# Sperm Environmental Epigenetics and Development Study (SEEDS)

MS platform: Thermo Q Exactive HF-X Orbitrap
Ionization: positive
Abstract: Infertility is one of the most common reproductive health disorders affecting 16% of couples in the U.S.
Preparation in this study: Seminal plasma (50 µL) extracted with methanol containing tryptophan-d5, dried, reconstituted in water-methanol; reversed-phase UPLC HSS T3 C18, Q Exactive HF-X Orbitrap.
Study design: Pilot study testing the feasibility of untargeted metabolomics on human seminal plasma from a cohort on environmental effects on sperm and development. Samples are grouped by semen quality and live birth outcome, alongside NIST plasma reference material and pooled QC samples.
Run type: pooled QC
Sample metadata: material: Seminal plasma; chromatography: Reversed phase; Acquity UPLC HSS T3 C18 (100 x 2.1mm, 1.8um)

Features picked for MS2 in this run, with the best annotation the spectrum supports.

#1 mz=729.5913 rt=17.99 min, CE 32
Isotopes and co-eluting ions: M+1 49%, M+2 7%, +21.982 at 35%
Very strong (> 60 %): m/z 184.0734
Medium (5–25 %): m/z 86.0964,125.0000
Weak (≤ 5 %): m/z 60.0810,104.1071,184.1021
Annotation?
sphingomyelin; SM 36:2;O2; C41H81N2O6P; [M+H]+.
Annotated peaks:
86.0964 C5H12N+
125.0000 C2H6O4P+
184.0734 C5H15NO4P+

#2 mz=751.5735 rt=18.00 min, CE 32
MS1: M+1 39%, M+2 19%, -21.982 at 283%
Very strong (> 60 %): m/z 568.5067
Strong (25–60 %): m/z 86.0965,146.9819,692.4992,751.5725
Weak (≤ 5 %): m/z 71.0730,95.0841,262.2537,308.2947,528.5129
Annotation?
C41H81N2NaO6P+; most likely C41H81N2O6P as [M+Na]+. No structure assigned. Class: Sphingolipids. (p = 0.97).
Annotated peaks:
86.0965 C5H12N+
146.9819 C2H5NaO4P+
568.5067 C36H67NNaO2+
692.4992 C38H72NNaO6P+ (loss of C3H9N)
751.5725 precursor

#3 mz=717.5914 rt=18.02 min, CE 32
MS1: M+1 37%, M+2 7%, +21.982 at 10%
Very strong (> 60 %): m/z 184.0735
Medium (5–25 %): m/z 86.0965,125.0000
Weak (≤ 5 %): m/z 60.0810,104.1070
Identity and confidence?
Lipid: SM 35:1;O2 (C40H81N2O6P, [M+H]+).
Annotated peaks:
86.0965 C5H12N+
125.0000 C2H6O4P+
184.0735 C5H15NO4P+

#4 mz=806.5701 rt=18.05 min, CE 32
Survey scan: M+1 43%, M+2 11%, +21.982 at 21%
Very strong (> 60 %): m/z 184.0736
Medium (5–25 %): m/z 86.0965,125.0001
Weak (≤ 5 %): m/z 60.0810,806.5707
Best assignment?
Lipid PC 38:6 (C46H80NO8P, [M+H]+); chains and positions are not fixed. (p = 0.98).
Annotated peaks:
86.0965 C5H12N+
125.0001 C2H6O4P+
184.0736 C5H15NO4P+
806.5707 precursor

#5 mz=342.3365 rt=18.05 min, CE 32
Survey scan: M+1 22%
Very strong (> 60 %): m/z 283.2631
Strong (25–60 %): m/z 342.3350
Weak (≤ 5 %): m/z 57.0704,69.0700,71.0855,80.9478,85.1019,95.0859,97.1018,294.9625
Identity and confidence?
C21H44NO2+; most likely C21H44NO2 as [M]+. No structure assigned. Class: Organonitrogen compounds. (p = 0.94).
Annotated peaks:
57.0704 C4H9+
283.2631 C18H35O2+ (loss of C3H9N)
342.3350 precursor
Possible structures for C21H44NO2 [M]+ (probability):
54% hexadecanoylcholine, CCCCCCCCCCCCCCCC(=O)OCC[N+](C)(C)C
46% something else

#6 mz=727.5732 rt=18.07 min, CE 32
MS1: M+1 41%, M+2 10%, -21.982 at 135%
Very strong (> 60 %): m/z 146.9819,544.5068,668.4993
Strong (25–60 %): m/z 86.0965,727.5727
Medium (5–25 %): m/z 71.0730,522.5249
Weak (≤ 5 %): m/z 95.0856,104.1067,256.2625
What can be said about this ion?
C39H81N2NaO6P+; most likely C39H81N2O6P as [M+Na]+. No structure assigned. (p = 0.91).
Annotated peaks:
86.0965 C5H12N+
146.9819 C2H5NaO4P+
522.5249 C34H68NO2+
544.5068 C34H67NNaO2+
668.4993 C36H72NNaO6P+ (loss of C3H9N)
727.5727 precursor

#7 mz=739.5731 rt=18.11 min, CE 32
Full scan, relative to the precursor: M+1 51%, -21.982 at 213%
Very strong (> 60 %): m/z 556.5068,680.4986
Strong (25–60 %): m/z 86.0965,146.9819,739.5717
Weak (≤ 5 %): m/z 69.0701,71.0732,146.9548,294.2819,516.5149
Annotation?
C40H81N2NaO6P+; most likely C40H81N2O6P as [M+Na]+. No structure assigned. Class: Sphingolipids. (p = 0.98).
Annotated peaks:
86.0965 C5H12N+
146.9819 C2H5NaO4P+
516.5149 C35H66NO+
556.5068 C35H67NNaO2+
680.4986 C37H72NNaO6P+ (loss of C3H9N)
739.5717 precursor

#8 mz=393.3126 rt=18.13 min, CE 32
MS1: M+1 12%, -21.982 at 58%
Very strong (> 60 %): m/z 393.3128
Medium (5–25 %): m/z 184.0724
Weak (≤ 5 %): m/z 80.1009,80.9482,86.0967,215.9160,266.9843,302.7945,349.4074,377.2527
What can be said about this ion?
No confident match or formula.
